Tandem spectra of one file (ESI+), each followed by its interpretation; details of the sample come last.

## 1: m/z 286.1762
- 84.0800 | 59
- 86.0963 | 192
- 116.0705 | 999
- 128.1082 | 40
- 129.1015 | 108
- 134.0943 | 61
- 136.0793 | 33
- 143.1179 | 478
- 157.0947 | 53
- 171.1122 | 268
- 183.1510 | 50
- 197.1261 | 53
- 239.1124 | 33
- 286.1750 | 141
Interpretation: Likely formula C13H23N3O4 ([M+H]+, ion C13H24N3O4+). Class: Carboxylic acids and derivatives. Estimated probability 0.94. Eluted at 2.1 min.
Peak formulas, by exact mass: 84.0800 C5H10N+; 86.0963 C5H12N+; 116.0705 C5H10NO2+ (loss of C8H14N2O2); 129.1015 C6H13N2O+ (loss of C7H11NO3); 143.1179 C7H15N2O+ (loss of C6H9NO3); 171.1122 C8H15N2O2+ (loss of C5H9NO2); 286.1750 precursor
Possible structures for C13H23N3O4 [M+H]+ (probability): Gly-Leu-Pro, CC(C)CC(NC(=O)CN)C(=O)N1CCCC1C(=O)O (14%); Ala-Val-Pro, CC(N)C(=O)NC(C(=O)N1CCCC1C(=O)O)C(C)C (9%); Gly-Ile-Pro, CCC(C)C(NC(=O)CN)C(=O)N1CCCC1C(=O)O (6%); CC(C)CC(N)C(=O)NCC(=O)N1CCCC1C(=O)O (6%); Val-Ala-Pro, CC(NC(=O)C(N)C(C)C)C(=O)N1CCCC1C(=O)O (3%); other (62%)

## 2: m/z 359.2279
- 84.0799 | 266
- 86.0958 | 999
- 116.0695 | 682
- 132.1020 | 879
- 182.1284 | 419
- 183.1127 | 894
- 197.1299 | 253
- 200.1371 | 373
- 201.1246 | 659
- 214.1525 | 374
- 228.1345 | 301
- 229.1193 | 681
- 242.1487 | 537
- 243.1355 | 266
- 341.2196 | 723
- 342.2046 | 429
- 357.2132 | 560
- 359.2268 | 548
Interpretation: Likely formula C16H30N4O5 ([M+H]+, ion C16H31N4O5+). Estimated probability 0.97. Eluted at 2.1 min.
Peak formulas, by exact mass: 84.0799 C5H10N+; 86.0958 C5H12N+; 132.1020 C6H14NO2+; 182.1284 C9H16N3O+ (loss of C7H15NO4); 183.1127 C9H15N2O2+ (loss of C7H16N2O3); 228.1345 C10H18N3O3+ (loss of C6H13NO2); 229.1193 C10H17N2O4+ (loss of C6H14N2O); 242.1487 C11H20N3O3+ (loss of C5H11NO2); 243.1355 C14H17N3O+•; 341.2196 C16H29N4O4+ (loss of H2O); 359.2268 precursor

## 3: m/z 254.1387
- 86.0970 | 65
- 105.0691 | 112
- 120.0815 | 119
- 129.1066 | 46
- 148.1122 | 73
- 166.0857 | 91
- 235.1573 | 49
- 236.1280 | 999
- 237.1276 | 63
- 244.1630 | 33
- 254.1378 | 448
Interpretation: Likely formula C13H19NO4 ([M+H]+, ion C13H20NO4+). Estimated probability 0.90. Eluted at 1.8 min.
Peak formulas, by exact mass: 86.0970 C5H12N+ (loss of C8H8O4); 105.0691 C8H9+ (loss of C5H11NO4); 120.0815 C8H10N+ (loss of C5H10O4); 148.1122 C10H14N+ (loss of C3H6O4); 166.0857 C9H12NO2+ (loss of C4H8O2); 236.1280 C13H18NO3+ (loss of H2O); 254.1378 precursor

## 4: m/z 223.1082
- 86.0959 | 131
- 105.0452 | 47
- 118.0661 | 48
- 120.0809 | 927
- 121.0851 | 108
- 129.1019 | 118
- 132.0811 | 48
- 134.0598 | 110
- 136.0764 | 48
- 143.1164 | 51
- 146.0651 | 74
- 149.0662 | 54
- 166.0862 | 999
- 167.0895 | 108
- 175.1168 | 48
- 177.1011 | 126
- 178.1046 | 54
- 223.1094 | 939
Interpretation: [M+H]+ of C11H14N2O3. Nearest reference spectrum Glycyl-L-phenylalanine, NCC(=O)NC(Cc1ccccc1)C(=O)O; the fit is partial, so an isomer is as likely. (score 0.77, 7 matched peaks). Eluted at 1.8 min.
Peak formulas, by exact mass: 120.0809 C8H10N+ (loss of C3H5NO3); 166.0862 C9H12NO2+ (loss of C2H3NO); 223.1094 precursor

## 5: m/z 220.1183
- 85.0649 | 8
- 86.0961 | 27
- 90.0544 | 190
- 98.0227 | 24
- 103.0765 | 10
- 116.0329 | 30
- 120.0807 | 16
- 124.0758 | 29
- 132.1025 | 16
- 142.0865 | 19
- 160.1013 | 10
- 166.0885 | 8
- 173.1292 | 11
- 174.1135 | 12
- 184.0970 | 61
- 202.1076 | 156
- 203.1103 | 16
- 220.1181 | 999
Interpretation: [M+H]+ of pantothenic acid (C9H17NO5); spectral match. CC(C)(CO)C(O)C(=O)NCCC(=O)O A positional isomer or stereoisomer could give the same spectrum. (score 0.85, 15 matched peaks). Eluted at 1.7 min.
Peak formulas, by exact mass: 85.0649 C5H9O+ (loss of C4H9NO4); 90.0544 C3H8NO2+ (loss of C6H10O3); 124.0758 C7H10NO+ (loss of C2H8O4); 142.0865 C7H12NO2+ (loss of C2H6O3); 174.1135 C8H16NO3+ (loss of CH2O2); 184.0970 C9H14NO3+ (loss of 2 H2O); 202.1076 C9H16NO4+ (loss of H2O); 220.1181 precursor

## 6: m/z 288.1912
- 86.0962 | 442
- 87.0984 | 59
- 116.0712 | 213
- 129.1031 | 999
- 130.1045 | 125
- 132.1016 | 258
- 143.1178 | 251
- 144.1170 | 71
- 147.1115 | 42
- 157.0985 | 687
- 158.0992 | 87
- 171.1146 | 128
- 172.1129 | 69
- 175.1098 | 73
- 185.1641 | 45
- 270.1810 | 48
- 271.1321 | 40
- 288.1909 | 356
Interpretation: Likely formula C13H25N3O4 ([M+H]+, ion C13H26N3O4+). Estimated probability 0.97. Eluted at 2.1 min.
Peak formulas, by exact mass: 86.0962 C5H12N+; 116.0712 C5H10NO2+ (loss of C8H16N2O2); 129.1031 C6H13N2O+ (loss of C7H13NO3); 132.1016 C6H14NO2+ (loss of C7H12N2O2); 143.1178 C7H15N2O+ (loss of C6H11NO3); 172.1129 C12H14N+ (loss of CH12N2O4); 185.1641 C10H21N2O+ (loss of C3H5NO3); 270.1810 C13H24N3O3+ (loss of H2O); 288.1909 precursor
Possible structures for C13H25N3O4 [M+H]+ (probability): Gly-Val-Leu, CC(C)CC(NC(=O)C(NC(=O)CN)C(C)C)C(=O)O (16%); Gly-Leu-Val, CC(C)CC(NC(=O)CN)C(=O)NC(C(=O)O)C(C)C (11%); Gly-Val-Ile, CCC(C)C(NC(=O)C(NC(=O)CN)C(C)C)C(=O)O (9%); Gly-Ile-Val, CCC(C)C(NC(=O)CN)C(=O)NC(C(=O)O)C(C)C (7%); other (57%)

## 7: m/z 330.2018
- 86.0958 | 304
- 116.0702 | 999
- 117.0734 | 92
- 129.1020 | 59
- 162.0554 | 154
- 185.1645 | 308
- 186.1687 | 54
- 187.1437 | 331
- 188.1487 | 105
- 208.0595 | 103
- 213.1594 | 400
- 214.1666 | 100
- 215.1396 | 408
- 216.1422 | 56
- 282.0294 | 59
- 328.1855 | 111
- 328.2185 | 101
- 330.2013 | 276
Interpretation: Likely formula C15H27N3O5 ([M+H]+, ion C15H28N3O5+). Estimated probability 0.97. Eluted at 2.0 min.
Peak formulas, by exact mass: 86.0958 C5H12N+; 116.0702 C5H10NO2+; 129.1020 C6H13N2O+; 162.0554 C9H8NO2+ (loss of C6H20N2O3); 185.1645 C10H21N2O+ (loss of C5H7NO4); 187.1437 C9H19N2O2+ (loss of C6H9NO3); 213.1594 C11H21N2O2+ (loss of C4H7NO3); 215.1396 C10H19N2O3+ (loss of C5H9NO2); 330.2013 precursor

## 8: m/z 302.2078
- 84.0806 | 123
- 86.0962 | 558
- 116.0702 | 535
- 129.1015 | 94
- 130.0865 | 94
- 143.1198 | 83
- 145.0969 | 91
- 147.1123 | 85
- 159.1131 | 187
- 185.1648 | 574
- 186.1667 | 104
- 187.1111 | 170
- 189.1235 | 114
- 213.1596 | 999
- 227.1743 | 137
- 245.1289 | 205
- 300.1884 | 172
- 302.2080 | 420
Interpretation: Likely formula C14H27N3O4 ([M+H]+, ion C14H28N3O4+). Estimated probability 0.96. Eluted at 1.8 min.
Peak formulas, by exact mass: 84.0806 C5H10N+; 86.0962 C5H12N+; 116.0702 C5H10NO2+ (loss of C9H18N2O2); 129.1015 C6H13N2O+ (loss of C8H15NO3); 130.0865 C6H12NO2+ (loss of C8H16N2O2); 145.0969 C6H13N2O2+ (loss of C8H15NO2); 147.1123 C6H15N2O2+ (loss of C8H13NO2); 159.1131 C7H15N2O2+ (loss of C7H13NO2); 185.1648 C10H21N2O+ (loss of C4H7NO3); 187.1111 C13H15O+ (loss of CH13N3O3); 189.1235 C8H17N2O3+ (loss of C6H11NO); 213.1596 C11H21N2O2+ (loss of C3H7NO2); 227.1743 C12H23N2O2+ (loss of C2H5NO2); 302.2080 precursor

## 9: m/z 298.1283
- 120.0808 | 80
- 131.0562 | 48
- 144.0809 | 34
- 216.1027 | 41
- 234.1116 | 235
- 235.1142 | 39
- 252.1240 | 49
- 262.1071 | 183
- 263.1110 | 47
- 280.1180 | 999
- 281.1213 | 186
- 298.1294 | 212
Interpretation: Likely formula C14H19NO6 ([M+H]+, ion C14H20NO6+). Estimated probability 0.94. Eluted at 1.6 min.
Peak formulas, by exact mass: 120.0808 C8H10N+ (loss of C6H10O6); 216.1027 C13H14NO2+ (loss of CH6O4); 234.1116 C13H16NO3+ (loss of CH2O2 + H2O); 252.1240 C13H18NO4+ (loss of CH2O2); 262.1071 C14H16NO4+ (loss of 2 H2O); 280.1180 C14H18NO5+ (loss of H2O); 298.1294 precursor
Possible structures for C14H19NO6 [M+H]+ (probability): O=C(O)C(Cc1ccccc1)NCC1(O)OCC(O)C1O (24%); O=C(O)C(Cc1ccccc1)NCC(=O)C(O)C(O)CO (19%); other (57%)

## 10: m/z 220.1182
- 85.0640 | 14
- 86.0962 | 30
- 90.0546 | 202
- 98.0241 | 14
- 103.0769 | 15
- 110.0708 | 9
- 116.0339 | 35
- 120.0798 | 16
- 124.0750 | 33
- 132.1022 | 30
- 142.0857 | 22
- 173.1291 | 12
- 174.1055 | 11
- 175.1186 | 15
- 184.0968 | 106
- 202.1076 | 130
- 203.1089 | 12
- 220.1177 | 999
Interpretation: Level 3: C9H17NO5 | [M+H]+ | pantothenic acid or isomer | CC(C)(CO)C(O)C(=O)NCCC(=O)O. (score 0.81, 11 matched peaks). Eluted at 1.6 min.
Peak formulas, by exact mass: 85.0640 C5H9O+ (loss of C4H9NO4); 90.0546 C3H8NO2+ (loss of C6H10O3); 98.0241 C4H4NO2+ (loss of C5H14O3); 116.0339 C4H6NO3+ (loss of C5H12O2); 124.0750 C7H10NO+ (loss of C2H8O4); 142.0857 C7H12NO2+ (loss of C2H6O3); 184.0968 C9H14NO3+ (loss of 2 H2O); 202.1076 C9H16NO4+ (loss of H2O); 220.1177 precursor

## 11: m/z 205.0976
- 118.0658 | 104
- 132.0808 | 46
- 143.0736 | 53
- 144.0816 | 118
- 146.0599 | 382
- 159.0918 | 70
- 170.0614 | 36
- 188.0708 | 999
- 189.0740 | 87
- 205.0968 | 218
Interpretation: Neutral formula C11H12N2O2 ([M+H]+); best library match Tryptophan, SMILES [nH]1cc(CC(N)C(=O)O)c2ccccc12. Ambiguous: O=C(O)CNCc1c[nH]c2ccccc12 fits too. Eluted at 1.7 min.
Peak formulas, by exact mass: 118.0658 C8H8N+ (loss of C3H5NO2); 132.0808 C9H10N+ (loss of C2H3NO2); 144.0816 C10H10N+ (loss of CH3NO2); 146.0599 C9H8NO+ (loss of C2H5NO); 159.0918 C10H11N2+ (loss of CH2O2); 188.0708 C11H10NO2+ (loss of NH3); 205.0968 precursor

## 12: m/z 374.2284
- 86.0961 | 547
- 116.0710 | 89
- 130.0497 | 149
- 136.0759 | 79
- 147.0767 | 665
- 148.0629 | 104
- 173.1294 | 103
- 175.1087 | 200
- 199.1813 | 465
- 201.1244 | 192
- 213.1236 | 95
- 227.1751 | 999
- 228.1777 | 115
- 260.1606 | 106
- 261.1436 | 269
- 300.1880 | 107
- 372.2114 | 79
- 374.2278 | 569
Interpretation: Likely formula C17H31N3O6 ([M+H]+, ion C17H32N3O6+). Estimated probability 0.95. Eluted at 2.0 min.
Peak formulas, by exact mass: 86.0961 C5H12N+; 116.0710 C5H10NO2+; 130.0497 C5H8NO3+; 136.0759 C8H10NO+; 147.0767 C5H11N2O3+; 148.0629 C8H8N2O+•; 173.1294 C8H17N2O2+; 175.1087 C7H15N2O3+ (loss of C10H17NO3); 199.1813 C11H23N2O+ (loss of C6H9NO5); 201.1244 C9H17N2O3+ (loss of C8H15NO3); 213.1236 C10H17N2O3+ (loss of C7H15NO3); 227.1751 C12H23N2O2+ (loss of C5H9NO4); 260.1606 C11H22N3O4+ (loss of C6H10O2); 261.1436 C11H21N2O5+ (loss of C6H11NO); 374.2278 precursor
Possible structures for C17H31N3O6 [M+H]+ (probability): Leu-Leu-Glu, CC(C)CC(N)C(=O)NC(CC(C)C)C(=O)NC(CCC(=O)O)C(=O)O (9%); Ile-Ile-Glu, CCC(C)C(N)C(=O)NC(C(=O)NC(CCC(=O)O)C(=O)O)C(C)CC (5%); Leu-Ile-Glu, CCC(C)C(NC(=O)C(N)CC(C)C)C(=O)NC(CCC(=O)O)C(=O)O (4%); Ile-Leu-Glu, CCC(C)C(N)C(=O)NC(CC(C)C)C(=O)NC(CCC(=O)O)C(=O)O (4%); other (78%)

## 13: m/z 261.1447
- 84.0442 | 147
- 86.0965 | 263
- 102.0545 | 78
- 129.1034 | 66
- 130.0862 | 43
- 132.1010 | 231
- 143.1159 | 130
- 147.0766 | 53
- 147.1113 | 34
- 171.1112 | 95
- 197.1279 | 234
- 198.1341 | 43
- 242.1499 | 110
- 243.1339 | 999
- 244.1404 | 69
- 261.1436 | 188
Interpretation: Likely formula C11H20N2O5 ([M+H]+, ion C11H21N2O5+). Class: Carboxylic acids and derivatives. Estimated probability 0.97. Eluted at 1.6 min.
Peak formulas, by exact mass: 84.0442 C4H6NO+ (loss of C7H15NO4); 86.0965 C5H12N+ (loss of C6H9NO5); 102.0545 C4H8NO2+ (loss of C7H13NO3); 130.0862 C6H12NO2+ (loss of C5H9NO3); 132.1010 C6H14NO2+ (loss of C5H7NO3); 147.0766 C5H11N2O3+ (loss of C6H10O2); 197.1279 C10H17N2O2+ (loss of CH2O2 + H2O); 243.1339 C11H19N2O4+ (loss of H2O); 261.1436 precursor
Possible structures for C11H20N2O5 [M+H]+ (probability): Glu-Leu, CC(C)CC(NC(=O)C(N)CCC(=O)O)C(=O)O (17%); glutamylisoleucine, CCC(C)C(NC(=O)C(N)CCC(=O)O)C(=O)O (14%); gamma-Glutamylleucine, CC(C)CC(NC(=O)CCC(N)C(=O)O)C(=O)O (5%); other (64%)

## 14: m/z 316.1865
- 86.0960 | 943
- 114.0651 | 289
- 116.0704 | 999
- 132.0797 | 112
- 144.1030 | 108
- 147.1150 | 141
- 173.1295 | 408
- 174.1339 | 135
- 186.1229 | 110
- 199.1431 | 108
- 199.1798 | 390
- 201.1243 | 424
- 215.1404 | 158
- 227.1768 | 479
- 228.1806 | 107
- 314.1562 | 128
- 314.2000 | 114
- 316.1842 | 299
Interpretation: Likely formula C14H25N3O5 ([M+H]+, ion C14H26N3O5+). Estimated probability 0.94. Eluted at 2.0 min.
Peak formulas, by exact mass: 86.0960 C5H12N+; 116.0704 C5H10NO2+; 144.1030 C7H14NO2+ (loss of C7H12N2O3); 173.1295 C8H17N2O2+ (loss of C6H9NO3); 186.1229 C8H16N3O2+ (loss of C6H10O3); 199.1431 C10H19N2O2+ (loss of C4H7NO3); 199.1798 C11H23N2O+ (loss of C3H3NO4); 201.1243 C9H17N2O3+ (loss of C5H9NO2); 316.1842 precursor

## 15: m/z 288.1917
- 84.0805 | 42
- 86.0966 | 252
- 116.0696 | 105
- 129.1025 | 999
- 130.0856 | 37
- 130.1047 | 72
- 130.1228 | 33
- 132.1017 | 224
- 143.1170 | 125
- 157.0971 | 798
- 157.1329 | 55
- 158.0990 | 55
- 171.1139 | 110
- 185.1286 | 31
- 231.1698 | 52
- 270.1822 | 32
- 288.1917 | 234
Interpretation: Likely formula C13H25N3O4 ([M+H]+, ion C13H26N3O4+). Estimated probability 0.97. Eluted at 2.2 min.
Peak formulas, by exact mass: 84.0805 C5H10N+; 86.0966 C5H12N+; 129.1025 C6H13N2O+ (loss of C7H13NO3); 132.1017 C6H14NO2+ (loss of C7H12N2O2); 143.1170 C7H15N2O+ (loss of C6H11NO3); 157.0971 C7H13N2O2+ (loss of C6H13NO2); 157.1329 C8H17N2O+ (loss of C5H9NO3); 231.1698 C11H23N2O3+ (loss of C2H3NO); 288.1917 precursor
Possible structures for C13H25N3O4 [M+H]+ (probability): Gly-Val-Leu, CC(C)CC(NC(=O)C(NC(=O)CN)C(C)C)C(=O)O (16%); Gly-Leu-Val, CC(C)CC(NC(=O)CN)C(=O)NC(C(=O)O)C(C)C (11%); Gly-Val-Ile, CCC(C)C(NC(=O)C(NC(=O)CN)C(C)C)C(=O)O (9%); Gly-Ile-Val, CCC(C)C(NC(=O)CN)C(=O)NC(C(=O)O)C(C)C (7%); other (57%)

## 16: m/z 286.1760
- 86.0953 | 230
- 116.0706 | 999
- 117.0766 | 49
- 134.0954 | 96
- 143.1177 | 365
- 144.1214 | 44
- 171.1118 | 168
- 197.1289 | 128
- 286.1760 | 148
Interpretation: Likely formula C13H23N3O4 ([M+H]+, ion C13H24N3O4+). Estimated probability 0.95. Eluted at 2.1 min.
Peak formulas, by exact mass: 116.0706 C5H10NO2+ (loss of C8H14N2O2); 143.1177 C7H15N2O+ (loss of C6H9NO3); 197.1289 C10H17N2O2+ (loss of C3H7NO2); 286.1760 precursor
Possible structures for C13H23N3O4 [M+H]+ (probability): Gly-Leu-Pro, CC(C)CC(NC(=O)CN)C(=O)N1CCCC1C(=O)O (26%); Gly-Ile-Pro, CCC(C)C(NC(=O)CN)C(=O)N1CCCC1C(=O)O (11%); CC(C)CC(N)C(=O)NCC(=O)N1CCCC1C(=O)O (5%); other (58%)

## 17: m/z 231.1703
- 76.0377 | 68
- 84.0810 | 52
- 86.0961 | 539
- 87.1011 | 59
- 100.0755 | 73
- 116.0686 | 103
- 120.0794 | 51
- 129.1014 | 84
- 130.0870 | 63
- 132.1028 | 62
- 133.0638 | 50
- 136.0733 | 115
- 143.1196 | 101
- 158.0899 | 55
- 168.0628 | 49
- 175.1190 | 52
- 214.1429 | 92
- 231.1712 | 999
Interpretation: Likely formula C11H22N2O3 ([M+H]+, ion C11H23N2O3+). Class: Carboxylic acids and derivatives. Estimated probability 0.97. Eluted at 2.0 min.
Peak formulas, by exact mass: 84.0810 C5H10N+ (loss of C6H13NO3); 86.0961 C5H12N+ (loss of C6H11NO3); 100.0755 C5H10NO+ (loss of C6H13NO2); 129.1014 C6H13N2O+ (loss of C5H10O2); 130.0870 C6H12NO2+ (loss of C5H11NO); 132.1028 C6H14NO2+ (loss of C5H9NO); 214.1429 C11H20NO3+ (loss of NH3); 231.1712 precursor
Possible structures for C11H22N2O3 [M+H]+ (probability): 2-(5-aminopentanoylamino)-4-methylpentanoic acid, CC(C)CC(NC(=O)CCCCN)C(=O)O (38%); other (62%)

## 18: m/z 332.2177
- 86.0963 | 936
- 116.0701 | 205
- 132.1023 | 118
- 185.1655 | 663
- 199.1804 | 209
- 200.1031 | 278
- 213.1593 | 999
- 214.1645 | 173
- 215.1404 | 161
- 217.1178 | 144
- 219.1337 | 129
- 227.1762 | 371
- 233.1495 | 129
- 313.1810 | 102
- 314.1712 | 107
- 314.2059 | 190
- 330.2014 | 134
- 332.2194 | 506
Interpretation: Likely formula C15H29N3O5 ([M+H]+, ion C15H30N3O5+). Estimated probability 0.95. Eluted at 1.8 min.
Peak formulas, by exact mass: 86.0963 C5H12N+; 116.0701 C5H10NO2+; 132.1023 C6H14NO2+; 185.1655 C10H21N2O+ (loss of C5H9NO4); 199.1804 C11H23N2O+ (loss of C4H7NO4); 200.1031 C8H14N3O3+ (loss of C7H16O2); 213.1593 C11H21N2O2+ (loss of C4H9NO3); 217.1178 C9H17N2O4+ (loss of C6H13NO); 219.1337 C9H19N2O4+ (loss of C6H11NO); 227.1762 C12H23N2O2+ (loss of C3H7NO3); 233.1495 C10H21N2O4+ (loss of C5H9NO); 314.2059 C15H28N3O4+ (loss of H2O); 332.2194 precursor
Possible structures for C15H29N3O5 [M+H]+ (probability): Ile-Val-Thr, CCC(C)C(N)C(=O)NC(C(=O)NC(C(=O)O)C(C)O)C(C)C (6%); Leu-Val-Thr, CC(C)CC(N)C(=O)NC(C(=O)NC(C(=O)O)C(C)O)C(C)C (6%); other (88%)

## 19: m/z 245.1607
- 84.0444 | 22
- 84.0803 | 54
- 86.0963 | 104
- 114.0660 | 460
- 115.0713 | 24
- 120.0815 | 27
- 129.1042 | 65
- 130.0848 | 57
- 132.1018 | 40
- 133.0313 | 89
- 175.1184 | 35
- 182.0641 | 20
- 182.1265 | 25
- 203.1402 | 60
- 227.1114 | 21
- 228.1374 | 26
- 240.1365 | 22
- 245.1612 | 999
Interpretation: Likely formula C10H20N4O3 ([M+H]+, ion C10H21N4O3+). Estimated probability 0.96. Eluted at 1.8 min.
Peak formulas, by exact mass: 84.0444 C4H6NO+ (loss of C6H15N3O2); 84.0803 C5H10N+ (loss of C5H11N3O3); 86.0963 C5H12N+ (loss of C5H9N3O3); 114.0660 C4H8N3O+ (loss of C6H13NO2); 120.0815 C8H10N+ (loss of C2H11N3O3); 132.1018 C6H14NO2+ (loss of C4H7N3O); 175.1184 C6H15N4O2+ (loss of C4H6O); 203.1402 C9H19N2O3+ (loss of CH2N2); 245.1612 precursor
Possible structures for C10H20N4O3 [M+H]+ (probability): CCC(C)C(NC(=O)CN(C)C(=N)N)C(=O)O (7%); CC(C)CC(NC(=O)CN(C)C(=N)N)C(=O)O (5%); other (88%)

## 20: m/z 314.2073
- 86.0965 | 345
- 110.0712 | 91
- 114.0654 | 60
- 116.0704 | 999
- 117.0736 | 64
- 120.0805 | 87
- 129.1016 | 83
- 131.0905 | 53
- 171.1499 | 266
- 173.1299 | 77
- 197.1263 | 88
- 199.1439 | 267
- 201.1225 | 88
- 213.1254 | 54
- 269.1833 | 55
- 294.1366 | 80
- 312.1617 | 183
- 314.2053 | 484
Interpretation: Likely formula C15H27N3O4 ([M+H]+, ion C15H28N3O4+). Estimated probability 0.98. Eluted at 1.9 min.
Peak formulas, by exact mass: 86.0965 C5H12N+; 110.0712 C5H8N3+; 114.0654 C4H8N3O+; 116.0704 C5H10NO2+ (loss of C10H18N2O2); 120.0805 C8H10N+ (loss of C7H18N2O4); 129.1016 C6H13N2O+ (loss of C9H15NO3); 171.1499 C9H19N2O+ (loss of C6H9NO3); 199.1439 C10H19N2O2+ (loss of C5H9NO2); 201.1225 C9H17N2O3+ (loss of C6H11NO); 314.2053 precursor

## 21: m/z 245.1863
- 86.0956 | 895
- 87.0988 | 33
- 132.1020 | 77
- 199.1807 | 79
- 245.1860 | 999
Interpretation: C12H24N2O3, seen as [M+H]+. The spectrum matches Leucylleucine, CC(C)CC(N)C(=O)NC(CC(C)C)C(=O)O (MSI level 2). No standard was run, so an isomer is possible. Eluted at 2.1 min.
Peak formulas, by exact mass: 86.0956 C5H12N+ (loss of C7H13NO3); 132.1020 C6H14NO2+ (loss of C6H11NO); 199.1807 C11H23N2O+ (loss of CH2O2); 245.1860 precursor

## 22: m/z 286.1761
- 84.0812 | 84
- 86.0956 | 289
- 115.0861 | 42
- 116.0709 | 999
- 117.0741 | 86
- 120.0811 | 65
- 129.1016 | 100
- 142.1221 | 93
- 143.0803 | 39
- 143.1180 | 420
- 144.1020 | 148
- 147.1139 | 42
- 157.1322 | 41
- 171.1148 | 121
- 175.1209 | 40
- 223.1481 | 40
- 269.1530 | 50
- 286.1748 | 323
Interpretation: Likely formula C13H23N3O4 ([M+H]+, ion C13H24N3O4+). Estimated probability 0.94. Eluted at 2.0 min.
Peak formulas, by exact mass: 84.0812 C5H10N+; 86.0956 C5H12N+; 115.0861 C5H11N2O+ (loss of C8H13NO3); 116.0709 C5H10NO2+ (loss of C8H14N2O2); 120.0811 C8H10N+ (loss of C5H14N2O4); 129.1016 C6H13N2O+ (loss of C7H11NO3); 142.1221 C8H16NO+ (loss of C5H8N2O3); 143.1180 C7H15N2O+ (loss of C6H9NO3); 144.1020 C7H14NO2+ (loss of C6H10N2O2); 286.1748 precursor
Possible structures for C13H23N3O4 [M+H]+ (probability): Gly-Leu-Pro, CC(C)CC(NC(=O)CN)C(=O)N1CCCC1C(=O)O (26%); Gly-Ile-Pro, CCC(C)C(NC(=O)CN)C(=O)N1CCCC1C(=O)O (11%); CC(C)CC(N)C(=O)NCC(=O)N1CCCC1C(=O)O (5%); other (58%)

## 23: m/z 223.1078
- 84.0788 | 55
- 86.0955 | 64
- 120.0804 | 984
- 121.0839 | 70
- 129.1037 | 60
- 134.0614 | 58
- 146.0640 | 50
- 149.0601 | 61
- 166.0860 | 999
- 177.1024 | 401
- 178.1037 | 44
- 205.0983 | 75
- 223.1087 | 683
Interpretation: Level 2: Glycyl-L-phenylalanine | C11H14N2O3 | [M+H]+ | C(c1ccccc1)C(NC(=O)CN)C(=O)O. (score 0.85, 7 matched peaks). Eluted at 1.8 min.
Peak formulas, by exact mass: 120.0804 C8H10N+ phenylalanine immonium; 149.0601 C9H9O2+ from *C(Cc1ccccc1)C(=O)O; 166.0860 C9H12NO2+ from *NC(Cc1ccccc1)C(=O)O; 177.1024 C10H13N2O+ (loss of CH2O2); 205.0983 C11H13N2O2+ (loss of H2O); 223.1087 precursor

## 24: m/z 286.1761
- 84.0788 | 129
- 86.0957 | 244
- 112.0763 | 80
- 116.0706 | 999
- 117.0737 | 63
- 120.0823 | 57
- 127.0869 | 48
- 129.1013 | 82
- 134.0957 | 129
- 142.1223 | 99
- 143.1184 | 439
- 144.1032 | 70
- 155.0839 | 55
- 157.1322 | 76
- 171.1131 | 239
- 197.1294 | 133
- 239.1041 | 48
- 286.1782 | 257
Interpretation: Likely formula C13H23N3O4 ([M+H]+, ion C13H24N3O4+). Estimated probability 0.91. Eluted at 2.0 min.
Peak formulas, by exact mass: 86.0957 C5H12N+; 112.0763 C6H10NO+ (loss of C7H14N2O3); 116.0706 C5H10NO2+ (loss of C8H14N2O2); 127.0869 C6H11N2O+ (loss of C7H13NO3); 129.1013 C6H13N2O+ (loss of C7H11NO3); 134.0957 C9H12N+ (loss of C4H12N2O4); 142.1223 C8H16NO+ (loss of C5H8N2O3); 143.1184 C7H15N2O+ (loss of C6H9NO3); 171.1131 C8H15N2O2+ (loss of C5H9NO2); 197.1294 C10H17N2O2+ (loss of C3H7NO2); 286.1782 precursor
Possible structures for C13H23N3O4 [M+H]+ (probability): Gly-Leu-Pro, CC(C)CC(NC(=O)CN)C(=O)N1CCCC1C(=O)O (26%); Gly-Ile-Pro, CCC(C)C(NC(=O)CN)C(=O)N1CCCC1C(=O)O (11%); CC(C)CC(N)C(=O)NCC(=O)N1CCCC1C(=O)O (5%); other (58%)

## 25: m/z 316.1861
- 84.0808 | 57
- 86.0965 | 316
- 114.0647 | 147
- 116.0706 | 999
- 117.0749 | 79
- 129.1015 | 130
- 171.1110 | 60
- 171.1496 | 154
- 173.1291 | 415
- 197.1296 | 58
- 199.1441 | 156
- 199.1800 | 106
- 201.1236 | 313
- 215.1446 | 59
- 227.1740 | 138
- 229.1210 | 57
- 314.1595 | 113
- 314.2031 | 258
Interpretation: Likely formula C14H25N3O5 ([M+H]+, ion C14H26N3O5+). Estimated probability 0.94. Eluted at 1.9 min.
Peak formulas, by exact mass: 84.0808 C5H10N+; 86.0965 C5H12N+; 116.0706 C5H10NO2+; 129.1015 C6H13N2O+ (loss of C8H13NO4); 171.1496 C9H19N2O+ (loss of C5H7NO4); 173.1291 C8H17N2O2+ (loss of C6H9NO3); 197.1296 C10H17N2O2+ (loss of C4H9NO3); 199.1441 C10H19N2O2+ (loss of C4H7NO3); 199.1800 C11H23N2O+ (loss of C3H3NO4); 201.1236 C9H17N2O3+ (loss of C5H9NO2)
Possible structures for C14H25N3O5 [M+H]+ (probability): Ser-Leu-Pro, CC(C)CC(NC(=O)C(N)CO)C(=O)N1CCCC1C(=O)O (6%); Ser-Ile-Pro, CCC(C)C(NC(=O)C(N)CO)C(=O)N1CCCC1C(=O)O (6%); Leu-Ser-Pro, CC(C)CC(N)C(=O)NC(CO)C(=O)N1CCCC1C(=O)O (5%); Thr-Val-Pro, CC(C)C(NC(=O)C(N)C(C)O)C(=O)N1CCCC1C(=O)O (3%); other (80%)

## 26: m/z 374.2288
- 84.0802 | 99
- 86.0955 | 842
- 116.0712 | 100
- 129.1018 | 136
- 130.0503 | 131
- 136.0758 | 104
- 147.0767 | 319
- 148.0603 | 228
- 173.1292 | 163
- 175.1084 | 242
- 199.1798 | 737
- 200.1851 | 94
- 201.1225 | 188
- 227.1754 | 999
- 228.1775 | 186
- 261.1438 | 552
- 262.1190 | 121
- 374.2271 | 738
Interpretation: Likely formula C17H31N3O6 ([M+H]+, ion C17H32N3O6+). Estimated probability 0.98. Eluted at 2.0 min.
Peak formulas, by exact mass: 84.0802 C5H10N+; 86.0955 C5H12N+; 116.0712 C5H10NO2+; 129.1018 C6H13N2O+; 130.0503 C5H8NO3+; 136.0758 C8H10NO+; 147.0767 C5H11N2O3+; 148.0603 C5H10NO4+; 173.1292 C8H17N2O2+; 175.1084 C7H15N2O3+ (loss of C10H17NO3); 199.1798 C11H23N2O+ (loss of C6H9NO5); 201.1225 C9H17N2O3+ (loss of C8H15NO3); 227.1754 C12H23N2O2+ (loss of C5H9NO4); 261.1438 C11H21N2O5+ (loss of C6H11NO); 262.1190 C15H18O4+•; 374.2271 precursor
Possible structures for C17H31N3O6 [M+H]+ (probability): Leu-Leu-Glu, CC(C)CC(N)C(=O)NC(CC(C)C)C(=O)NC(CCC(=O)O)C(=O)O (9%); Ile-Ile-Glu, CCC(C)C(N)C(=O)NC(C(=O)NC(CCC(=O)O)C(=O)O)C(C)CC (5%); Leu-Ile-Glu, CCC(C)C(NC(=O)C(N)CC(C)C)C(=O)NC(CCC(=O)O)C(=O)O (4%); Ile-Leu-Glu, CCC(C)C(N)C(=O)NC(CC(C)C)C(=O)NC(CCC(=O)O)C(=O)O (4%); other (78%)

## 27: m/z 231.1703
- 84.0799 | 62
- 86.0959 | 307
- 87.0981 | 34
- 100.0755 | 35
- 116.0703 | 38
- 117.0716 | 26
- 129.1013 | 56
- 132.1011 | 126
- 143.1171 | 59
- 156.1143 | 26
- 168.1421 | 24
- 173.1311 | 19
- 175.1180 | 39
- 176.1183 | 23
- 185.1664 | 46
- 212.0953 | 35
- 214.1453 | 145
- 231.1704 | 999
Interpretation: Likely formula C11H22N2O3 ([M+H]+, ion C11H23N2O3+). Class: Carboxylic acids and derivatives. Estimated probability 0.93. Eluted at 2.0 min.
Peak formulas, by exact mass: 84.0799 C5H10N+ (loss of C6H13NO3); 86.0959 C5H12N+ (loss of C6H11NO3); 100.0755 C5H10NO+ (loss of C6H13NO2); 116.0703 C5H10NO2+ (loss of C6H13NO); 129.1013 C6H13N2O+ (loss of C5H10O2); 132.1011 C6H14NO2+ (loss of C5H9NO); 143.1171 C7H15N2O+ (loss of C4H8O2); 231.1704 precursor
Possible structures for C11H22N2O3 [M+H]+ (probability): 2-(5-aminopentanoylamino)-4-methylpentanoic acid, CC(C)CC(NC(=O)CCCCN)C(=O)O (37%); 2-(5-aminopentanoylamino)-3-methylpentanoic acid, CCC(C)C(NC(=O)CCCCN)C(=O)O (in silico) (4%); Valylleucine, CC(C)CC(NC(=O)C(N)C(C)C)C(=O)O (3%); other (56%)

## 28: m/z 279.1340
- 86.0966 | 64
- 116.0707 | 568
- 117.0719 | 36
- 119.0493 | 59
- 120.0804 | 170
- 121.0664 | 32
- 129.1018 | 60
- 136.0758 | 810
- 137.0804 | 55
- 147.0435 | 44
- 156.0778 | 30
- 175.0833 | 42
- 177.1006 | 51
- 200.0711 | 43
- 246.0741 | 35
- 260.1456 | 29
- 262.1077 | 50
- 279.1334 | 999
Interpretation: C14H18N2O4, [M+H]+: tyrosyl-proline or an isomer (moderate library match). OC(=O)C1CCCN1C(=O)C(N)Cc1ccc(O)cc1. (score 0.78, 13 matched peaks). Eluted at 1.8 min.
Peak formulas, by exact mass: 86.0966 C5H12N+ (loss of C9H7NO4); 116.0707 C5H10NO2+ (loss of C9H9NO2); 119.0493 C8H7O+ (loss of C6H12N2O3); 120.0804 C8H10N+ (loss of C6H9NO4); 136.0758 C8H10NO+ (loss of C6H9NO3); 147.0435 C9H7O2+ (loss of C5H12N2O2); 262.1077 C14H16NO4+ (loss of NH3); 279.1334 precursor

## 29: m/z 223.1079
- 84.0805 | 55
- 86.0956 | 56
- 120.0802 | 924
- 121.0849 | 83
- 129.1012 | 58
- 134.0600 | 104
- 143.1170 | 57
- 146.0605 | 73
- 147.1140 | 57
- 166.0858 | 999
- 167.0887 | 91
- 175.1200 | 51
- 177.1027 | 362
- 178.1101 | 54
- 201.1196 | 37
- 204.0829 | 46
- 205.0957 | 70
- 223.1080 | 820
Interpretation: Formula C11H14N2O3, ion [M+H]+. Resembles Glycyl-L-phenylalanine (NCC(=O)NC(Cc1ccccc1)C(=O)O) but not peak for peak; possibly an isomer. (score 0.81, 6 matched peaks). Eluted at 1.8 min.
Peak formulas, by exact mass: 120.0802 C8H10N+ (loss of C3H5NO3); 166.0858 C9H12NO2+ (loss of C2H3NO); 177.1027 C10H13N2O+ (loss of CH2O2); 223.1080 precursor

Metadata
Source: Mus musculus
Mass spectrometer: maXis
Strain: FVB
Material: feces
Extract: ethanol-water (9:1)
Health: TGFbrko
Method: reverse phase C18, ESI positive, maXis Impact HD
Time: 2-3 months
Antibiotics: none
Treatment: normal chow diet
Data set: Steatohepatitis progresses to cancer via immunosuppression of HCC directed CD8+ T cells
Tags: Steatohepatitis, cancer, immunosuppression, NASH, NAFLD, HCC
